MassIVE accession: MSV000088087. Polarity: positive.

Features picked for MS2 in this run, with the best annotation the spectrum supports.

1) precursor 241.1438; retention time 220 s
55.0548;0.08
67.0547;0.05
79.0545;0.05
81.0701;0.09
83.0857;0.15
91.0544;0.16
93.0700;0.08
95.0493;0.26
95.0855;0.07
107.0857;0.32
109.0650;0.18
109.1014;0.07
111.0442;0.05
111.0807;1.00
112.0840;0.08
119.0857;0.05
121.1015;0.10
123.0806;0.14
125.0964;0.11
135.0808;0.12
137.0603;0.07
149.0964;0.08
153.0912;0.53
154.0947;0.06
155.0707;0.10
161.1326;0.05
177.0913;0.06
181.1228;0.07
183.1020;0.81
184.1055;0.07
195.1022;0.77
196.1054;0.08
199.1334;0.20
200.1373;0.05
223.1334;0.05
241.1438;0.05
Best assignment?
C13H21O4+; most likely C13H20O4 as [M+H]+. No structure assigned.
Fragment ions: 55.0548 C4H7+; 67.0547 C5H7+; 79.0545 C6H7+; 81.0701 C6H9+; 83.0857 C6H11+; 91.0544 C7H7+; 93.0700 C7H9+; 95.0493 C6H7O+; 95.0855 C7H11+; 107.0857 C8H11+; 109.0650 C7H9O+; 109.1014 C8H13+; 111.0442 C6H7O2+; 111.0807 C7H11O+; 119.0857 C9H11+; 121.1015 C9H13+; 123.0806 C8H11O+; 125.0964 C8H13O+; 135.0808 C9H11O+; 137.0603 C8H9O2+; 149.0964 C10H13O+ loss of C3H8O3; 153.0912 C9H13O2+ loss of C4H8O2; 155.0707 C8H11O3+ loss of C5H10O; 161.1326 C12H17+ loss of CH4O4; 177.0913 C11H13O2+ loss of C2H8O2; 181.1228 C11H17O2+ loss of C2H4O2; 183.1020 C10H15O3+ loss of C3H6O; 195.1022 C11H15O3+ loss of C2H6O; 199.1334 C11H19O3+ loss of C2H2O; 223.1334 C13H19O3+ loss of H2O; 241.1438 C13H21O4+ (precursor)

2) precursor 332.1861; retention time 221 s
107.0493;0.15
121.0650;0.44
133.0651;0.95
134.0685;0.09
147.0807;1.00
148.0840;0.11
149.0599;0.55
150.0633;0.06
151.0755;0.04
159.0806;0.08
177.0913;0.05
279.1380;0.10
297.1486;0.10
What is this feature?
C19H26NO4+; most likely C19H22O4 as [M+NH4]+. No structure assigned.
Fragment ions: 107.0493 C7H7O+; 121.0650 C8H9O+; 133.0651 C9H9O+; 147.0807 C10H11O+; 149.0599 C9H9O2+; 151.0755 C9H11O2+; 159.0806 C11H11O+; 177.0913 C11H13O2+; 279.1380 C19H19O2+ loss of 2 H2O + NH3; 297.1486 C19H21O3+ loss of H2O + NH3
Chance of each structure for C19H22O4 [M+NH4]+: 0.10 Platyphyllonol, O=C(CCc1ccc(O)cc1)CC(O)CCc1ccc(O)cc1; 0.07 O=C(CCc1cccc(O)c1)CC(O)CCc1ccc(O)cc1 (in silico); 0.83 something else

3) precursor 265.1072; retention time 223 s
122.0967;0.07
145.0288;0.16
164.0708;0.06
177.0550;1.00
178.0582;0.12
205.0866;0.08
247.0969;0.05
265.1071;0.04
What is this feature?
Ion formula C14H17O5+; adduct and structure open.
Fragment ions: 145.0288 C9H5O2+; 177.0550 C10H9O3+ loss of C4H8O2; 205.0866 C12H13O3+ loss of C2H4O2; 247.0969 C14H15O4+ loss of H2O; 265.1071 C14H17O5+ (precursor)

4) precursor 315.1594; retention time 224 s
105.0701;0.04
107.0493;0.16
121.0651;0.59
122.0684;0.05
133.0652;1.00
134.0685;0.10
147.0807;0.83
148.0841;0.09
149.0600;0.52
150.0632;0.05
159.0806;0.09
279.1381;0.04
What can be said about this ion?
Ion formula C19H23O4+; adduct and structure open. Likely class: Diarylheptanoids.
Fragment ions: 105.0701 C8H9+; 107.0493 C7H7O+; 121.0651 C8H9O+; 133.0652 C9H9O+; 147.0807 C10H11O+; 149.0600 C9H9O2+; 159.0806 C11H11O+; 279.1381 C19H19O2+ loss of 2 H2O

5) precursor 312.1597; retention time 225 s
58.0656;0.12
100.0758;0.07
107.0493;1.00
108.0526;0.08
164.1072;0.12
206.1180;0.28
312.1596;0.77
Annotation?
Ion formula C19H22NO3+; adduct and structure open.
Fragment ions: 58.0656 C3H8N+; 100.0758 C5H10NO+; 107.0493 C7H7O+; 164.1072 C10H14NO+; 206.1180 C12H16NO2+; 312.1596 C19H22NO3+ (precursor)

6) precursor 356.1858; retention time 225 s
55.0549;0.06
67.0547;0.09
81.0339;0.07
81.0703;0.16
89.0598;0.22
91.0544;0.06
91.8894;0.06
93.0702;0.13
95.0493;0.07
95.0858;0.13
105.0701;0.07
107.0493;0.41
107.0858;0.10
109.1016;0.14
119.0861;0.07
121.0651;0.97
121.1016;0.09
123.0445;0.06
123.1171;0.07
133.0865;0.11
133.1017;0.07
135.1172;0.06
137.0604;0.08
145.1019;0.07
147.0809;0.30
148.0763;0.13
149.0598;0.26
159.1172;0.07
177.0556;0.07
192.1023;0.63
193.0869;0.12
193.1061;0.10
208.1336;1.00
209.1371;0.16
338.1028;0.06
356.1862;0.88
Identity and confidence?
Ion formula C21H26NO4+; adduct and structure open.
Fragment ions: 55.0549 C4H7+; 67.0547 C5H7+; 81.0339 C5H5O+; 81.0703 C6H9+; 91.0544 C7H7+; 93.0702 C7H9+; 95.0493 C6H7O+; 95.0858 C7H11+; 105.0701 C8H9+; 107.0493 C7H7O+; 107.0858 C8H11+; 109.1016 C8H13+; 119.0861 C9H11+; 121.0651 C8H9O+; 121.1016 C9H13+; 123.0445 C7H7O2+; 123.1171 C9H15+; 133.1017 C10H13+; 135.1172 C10H15+; 137.0604 C8H9O2+; 145.1019 C11H13+; 147.0809 C10H11O+; 148.0763 C9H10NO+; 149.0598 C9H9O2+; 159.1172 C12H15+; 177.0556 C10H9O3+; 192.1023 C11H14NO2+; 193.0869 C11H13O3+; 208.1336 C12H18NO2+; 356.1862 C21H26NO4+ (precursor)

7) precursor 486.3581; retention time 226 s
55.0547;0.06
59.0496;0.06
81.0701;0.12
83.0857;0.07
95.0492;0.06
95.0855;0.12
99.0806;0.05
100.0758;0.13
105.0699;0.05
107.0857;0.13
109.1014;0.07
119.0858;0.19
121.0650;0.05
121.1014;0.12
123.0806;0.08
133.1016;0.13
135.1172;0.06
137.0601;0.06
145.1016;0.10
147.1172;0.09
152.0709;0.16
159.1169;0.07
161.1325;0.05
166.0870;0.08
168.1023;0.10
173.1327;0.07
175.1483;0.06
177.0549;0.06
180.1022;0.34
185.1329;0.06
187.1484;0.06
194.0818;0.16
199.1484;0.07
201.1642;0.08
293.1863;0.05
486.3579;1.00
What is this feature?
Ion formula C30H48NO4+; adduct and structure open.
Fragment ions: 55.0547 C4H7+; 59.0496 C3H7O+; 81.0701 C6H9+; 83.0857 C6H11+; 95.0492 C6H7O+; 95.0855 C7H11+; 99.0806 C6H11O+; 100.0758 C5H10NO+; 105.0699 C8H9+; 107.0857 C8H11+; 109.1014 C8H13+; 119.0858 C9H11+; 121.0650 C8H9O+; 121.1014 C9H13+; 123.0806 C8H11O+; 133.1016 C10H13+; 135.1172 C10H15+; 137.0601 C8H9O2+; 145.1016 C11H13+; 147.1172 C11H15+; 152.0709 C8H10NO2+; 159.1169 C12H15+; 161.1325 C12H17+; 166.0870 C9H12NO2+; 168.1023 C9H14NO2+; 173.1327 C13H17+; 175.1483 C13H19+; 177.0549 C10H9O3+; 180.1022 C10H14NO2+; 185.1329 C14H17+; 187.1484 C14H19+; 194.0818 C10H12NO3+; 199.1484 C15H19+; 201.1642 C15H21+; 486.3579 C30H48NO4+ (precursor)

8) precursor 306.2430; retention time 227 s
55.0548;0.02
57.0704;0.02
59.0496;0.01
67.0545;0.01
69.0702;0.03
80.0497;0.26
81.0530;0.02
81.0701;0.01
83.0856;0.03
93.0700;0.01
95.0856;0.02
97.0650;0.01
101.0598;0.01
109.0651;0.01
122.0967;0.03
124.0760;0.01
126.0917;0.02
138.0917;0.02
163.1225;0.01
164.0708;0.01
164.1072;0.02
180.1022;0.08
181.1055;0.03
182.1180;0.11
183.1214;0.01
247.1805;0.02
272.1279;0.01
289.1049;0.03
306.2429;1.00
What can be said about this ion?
Ion formula C19H32NO2+; adduct and structure open.
Fragment ions: 55.0548 C4H7+; 57.0704 C4H9+; 59.0496 C3H7O+; 67.0545 C5H7+; 69.0702 C5H9+; 80.0497 C5H6N+; 81.0701 C6H9+; 83.0856 C6H11+; 93.0700 C7H9+; 95.0856 C7H11+; 97.0650 C6H9O+; 101.0598 C5H9O2+; 109.0651 C7H9O+; 122.0967 C8H12N+; 124.0760 C7H10NO+; 126.0917 C7H12NO+; 138.0917 C8H12NO+; 164.0708 C9H10NO2+; 164.1072 C10H14NO+; 180.1022 C10H14NO2+; 182.1180 C10H16NO2+; 306.2429 C19H32NO2+ (precursor)
Chance of each structure for C19H32NO2 [M]+: 0.11 14-pyridin-1-ium-1-yltetradecanoic acid, O=C(O)CCCCCCCCCCCCC[n+]1ccccc1; 0.89 something else

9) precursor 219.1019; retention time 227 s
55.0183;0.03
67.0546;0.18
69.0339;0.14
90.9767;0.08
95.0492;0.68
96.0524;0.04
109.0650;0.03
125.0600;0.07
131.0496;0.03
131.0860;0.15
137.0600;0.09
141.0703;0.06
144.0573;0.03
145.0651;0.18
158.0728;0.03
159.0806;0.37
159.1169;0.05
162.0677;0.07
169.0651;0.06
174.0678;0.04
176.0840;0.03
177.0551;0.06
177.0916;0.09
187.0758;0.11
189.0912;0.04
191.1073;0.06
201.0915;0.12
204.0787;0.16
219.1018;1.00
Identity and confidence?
C13H15O3+; most likely C13H14O3 as [M+H]+. No structure assigned.
Fragment ions: 55.0183 C3H3O+; 67.0546 C5H7+; 69.0339 C4H5O+; 95.0492 C6H7O+; 109.0650 C7H9O+; 125.0600 C7H9O2+ loss of C6H6O; 131.0496 C9H7O+ loss of C4H8O2; 131.0860 C10H11+ loss of C3H4O3; 137.0600 C8H9O2+ loss of C5H6O; 141.0703 C11H9+ loss of C2H6O3; 145.0651 C10H9O+ loss of C3H6O2; 159.0806 C11H11O+ loss of C2H4O2; 162.0677 C10H10O2+•; 169.0651 C12H9O+ loss of CH6O2; 177.0551 C10H9O3+ loss of C3H6; 177.0916 C11H13O2+ loss of C2H2O; 187.0758 C12H11O2+ loss of CH4O; 189.0912 C12H13O2+ loss of CH2O; 191.1073 C12H15O2+ loss of CO; 201.0915 C13H13O2+ loss of H2O; 204.0787 C12H12O3+•; 219.1018 C13H15O3+ (precursor)

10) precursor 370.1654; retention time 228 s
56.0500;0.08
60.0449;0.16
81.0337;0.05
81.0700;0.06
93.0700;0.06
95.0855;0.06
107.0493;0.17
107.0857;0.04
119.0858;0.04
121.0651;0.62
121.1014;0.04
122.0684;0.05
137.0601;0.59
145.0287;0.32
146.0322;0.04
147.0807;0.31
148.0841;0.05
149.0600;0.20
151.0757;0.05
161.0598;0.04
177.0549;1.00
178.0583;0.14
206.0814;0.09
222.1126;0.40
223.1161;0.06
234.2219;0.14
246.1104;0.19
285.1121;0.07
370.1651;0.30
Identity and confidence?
Ion formula C21H24NO5+; adduct and structure open.
Fragment ions: 56.0500 C3H6N+; 60.0449 C2H6NO+; 81.0337 C5H5O+; 81.0700 C6H9+; 93.0700 C7H9+; 95.0855 C7H11+; 107.0493 C7H7O+; 107.0857 C8H11+; 119.0858 C9H11+; 121.0651 C8H9O+; 121.1014 C9H13+; 137.0601 C8H9O2+; 145.0287 C9H5O2+; 147.0807 C10H11O+; 149.0600 C9H9O2+; 151.0757 C9H11O2+; 161.0598 C10H9O2+; 177.0549 C10H9O3+; 206.0814 C11H12NO3+; 222.1126 C12H16NO3+; 285.1121 C17H17O4+ loss of C4H7NO; 370.1651 C21H24NO5+ (precursor)

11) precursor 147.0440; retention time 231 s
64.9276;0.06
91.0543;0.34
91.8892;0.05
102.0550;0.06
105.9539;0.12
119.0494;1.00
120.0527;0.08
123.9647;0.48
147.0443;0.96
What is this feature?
Ion formula C9H7O2+; adduct and structure open.
Fragment ions: 91.0543 C7H7+ loss of C2O2; 119.0494 C8H7O+ loss of CO; 147.0443 C9H7O2+ (precursor)

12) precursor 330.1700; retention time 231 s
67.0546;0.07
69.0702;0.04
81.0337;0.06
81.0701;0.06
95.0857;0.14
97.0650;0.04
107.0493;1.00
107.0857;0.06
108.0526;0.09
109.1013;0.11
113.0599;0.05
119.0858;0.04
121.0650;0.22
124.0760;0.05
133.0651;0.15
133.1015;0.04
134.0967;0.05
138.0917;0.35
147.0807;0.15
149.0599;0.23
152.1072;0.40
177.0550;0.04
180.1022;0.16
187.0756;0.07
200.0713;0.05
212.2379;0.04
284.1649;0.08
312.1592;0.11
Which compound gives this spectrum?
C19H24NO4+; most likely C19H23NO4 as [M+H]+. No structure assigned.
Fragment ions: 67.0546 C5H7+; 69.0702 C5H9+; 81.0337 C5H5O+; 81.0701 C6H9+; 95.0857 C7H11+; 97.0650 C6H9O+; 107.0493 C7H7O+; 107.0857 C8H11+; 109.1013 C8H13+; 113.0599 C6H9O2+; 119.0858 C9H11+; 121.0650 C8H9O+; 124.0760 C7H10NO+; 133.0651 C9H9O+; 133.1015 C10H13+; 134.0967 C9H12N+; 138.0917 C8H12NO+; 147.0807 C10H11O+; 149.0599 C9H9O2+; 152.1072 C9H14NO+; 177.0550 C10H9O3+; 180.1022 C10H14NO2+; 187.0756 C12H11O2+; 200.0713 C12H10NO2+; 284.1649 C18H22NO2+ loss of CH2O2; 312.1592 C19H22NO3+ loss of H2O

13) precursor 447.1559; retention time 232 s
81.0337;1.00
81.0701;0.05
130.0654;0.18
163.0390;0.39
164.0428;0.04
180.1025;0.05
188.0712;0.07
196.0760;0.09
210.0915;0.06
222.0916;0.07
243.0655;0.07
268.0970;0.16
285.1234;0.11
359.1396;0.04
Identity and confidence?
C25H23N2O6+; most likely C25H22N2O6 as [M+H]+. No structure assigned. Likely class: Carboxylic acids and derivatives.
Fragment ions: 81.0337 C5H5O+; 81.0701 C6H9+; 130.0654 C9H8N+; 163.0390 C9H7O3+; 180.1025 C10H14NO2+; 188.0712 C11H10NO2+; 196.0760 C13H10NO+; 210.0915 C14H12NO+; 222.0916 C15H12NO+; 243.0655 C14H11O4+; 268.0970 C16H14NO3+; 285.1234 C16H17N2O3+; 359.1396 C22H19N2O3+ loss of C3H4O3
Chance of each structure for C25H22N2O6 [M+H]+: 0.22 O=C(O)C(Cc1c[nH]c2ccccc12)N(Cc1ccco1)C(=O)C=Cc1ccc(O)c(O)c1 (in silico); 0.78 something else

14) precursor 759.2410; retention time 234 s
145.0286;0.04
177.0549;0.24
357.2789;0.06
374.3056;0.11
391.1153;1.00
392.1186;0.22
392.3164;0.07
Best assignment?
Ion formula C42H40NaO12+; adduct and structure open. Likely class: Diarylheptanoids.
Fragment ions: 145.0286 C9H5O2+; 177.0549 C10H9O3+; 391.1153 C21H20NaO6+

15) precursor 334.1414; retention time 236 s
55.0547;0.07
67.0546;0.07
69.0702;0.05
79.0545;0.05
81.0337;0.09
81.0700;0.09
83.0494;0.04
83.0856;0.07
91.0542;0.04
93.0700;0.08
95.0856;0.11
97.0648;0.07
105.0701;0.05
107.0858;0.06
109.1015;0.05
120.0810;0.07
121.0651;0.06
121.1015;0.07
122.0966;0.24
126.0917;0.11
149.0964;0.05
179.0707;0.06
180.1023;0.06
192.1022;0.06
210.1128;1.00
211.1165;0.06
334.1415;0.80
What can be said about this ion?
Ion formula C19H21NNaO3+; adduct and structure open. Another ion of the same compound would help confirm this.
Fragment ions: 55.0547 C4H7+; 67.0546 C5H7+; 69.0702 C5H9+; 79.0545 C6H7+; 81.0337 C5H5O+; 81.0700 C6H9+; 83.0494 C5H7O+; 83.0856 C6H11+; 91.0542 C7H7+; 93.0700 C7H9+; 95.0856 C7H11+; 97.0648 C6H9O+; 105.0701 C8H9+; 107.0858 C8H11+; 109.1015 C8H13+; 120.0810 C8H10N+; 121.0651 C8H9O+; 121.1015 C9H13+; 122.0966 C8H12N+; 126.0917 C7H12NO+; 149.0964 C10H13O+; 179.0707 C10H11O3+; 180.1023 C10H14NO2+; 192.1022 C11H14NO2+; 210.1128 C11H16NO3+; 334.1415 C19H21NNaO3+ (precursor)

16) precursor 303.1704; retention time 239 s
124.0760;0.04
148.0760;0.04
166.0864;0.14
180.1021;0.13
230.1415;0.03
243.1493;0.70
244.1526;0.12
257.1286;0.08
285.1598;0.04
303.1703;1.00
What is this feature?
Ion formula C17H23N2O3+; adduct and structure open. Likely class: Tetrapyrroles and derivatives.
Fragment ions: 124.0760 C7H10NO+; 148.0760 C9H10NO+; 166.0864 C9H12NO2+; 180.1021 C10H14NO2+; 243.1493 C15H19N2O+ loss of C2H4O2; 257.1286 C15H17N2O2+ loss of C2H6O; 285.1598 C17H21N2O2+ loss of H2O; 303.1703 C17H23N2O3+ (precursor)

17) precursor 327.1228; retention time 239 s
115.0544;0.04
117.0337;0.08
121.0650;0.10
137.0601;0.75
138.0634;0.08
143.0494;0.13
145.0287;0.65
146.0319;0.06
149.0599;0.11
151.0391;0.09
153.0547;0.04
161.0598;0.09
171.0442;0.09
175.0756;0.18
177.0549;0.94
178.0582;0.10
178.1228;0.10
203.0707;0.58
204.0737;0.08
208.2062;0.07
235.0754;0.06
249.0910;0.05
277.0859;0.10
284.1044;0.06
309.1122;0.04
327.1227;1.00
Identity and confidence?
Ion formula C19H19O5+; adduct and structure open. Likely class: Cinnamic acids and derivatives.
Fragment ions: 115.0544 C9H7+; 117.0337 C8H5O+; 121.0650 C8H9O+; 137.0601 C8H9O2+; 143.0494 C10H7O+; 145.0287 C9H5O2+; 149.0599 C9H9O2+; 151.0391 C8H7O3+; 153.0547 C8H9O3+; 161.0598 C10H9O2+; 171.0442 C11H7O2+; 175.0756 C11H11O2+; 177.0549 C10H9O3+; 203.0707 C12H11O3+; 235.0754 C16H11O2+ loss of C3H8O3; 249.0910 C17H13O2+ loss of C2H6O3; 277.0859 C18H13O3+ loss of CH6O2; 309.1122 C19H17O4+ loss of H2O; 327.1227 C19H19O5+ (precursor)

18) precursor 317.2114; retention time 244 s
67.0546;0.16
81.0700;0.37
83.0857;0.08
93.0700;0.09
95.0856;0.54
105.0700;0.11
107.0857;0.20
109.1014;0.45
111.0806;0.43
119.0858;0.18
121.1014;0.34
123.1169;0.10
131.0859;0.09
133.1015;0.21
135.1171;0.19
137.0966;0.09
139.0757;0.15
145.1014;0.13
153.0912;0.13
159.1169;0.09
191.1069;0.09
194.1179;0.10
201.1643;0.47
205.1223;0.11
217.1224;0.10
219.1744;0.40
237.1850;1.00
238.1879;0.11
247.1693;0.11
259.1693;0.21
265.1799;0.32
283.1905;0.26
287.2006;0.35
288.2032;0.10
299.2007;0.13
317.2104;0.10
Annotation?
Ion formula C20H29O3+; adduct and structure open.
Fragment ions: 67.0546 C5H7+; 81.0700 C6H9+; 83.0857 C6H11+; 93.0700 C7H9+; 95.0856 C7H11+; 105.0700 C8H9+; 107.0857 C8H11+; 109.1014 C8H13+; 111.0806 C7H11O+; 119.0858 C9H11+; 121.1014 C9H13+; 123.1169 C9H15+; 131.0859 C10H11+; 133.1015 C10H13+; 135.1171 C10H15+; 137.0966 C9H13O+; 139.0757 C8H11O2+; 145.1014 C11H13+; 153.0912 C9H13O2+; 159.1169 C12H15+; 191.1069 C12H15O2+; 201.1643 C15H21+; 205.1223 C13H17O2+; 217.1224 C14H17O2+; 219.1744 C15H23O+ loss of C5H6O2; 237.1850 C15H25O2+ loss of C5H4O; 247.1693 C16H23O2+ loss of C4H6O; 259.1693 C17H23O2+ loss of C3H6O; 265.1799 C16H25O3+ loss of C4H4; 287.2006 C19H27O2+ loss of CH2O; 299.2007 C20H27O2+ loss of H2O; 317.2104 C20H29O3+ (precursor)
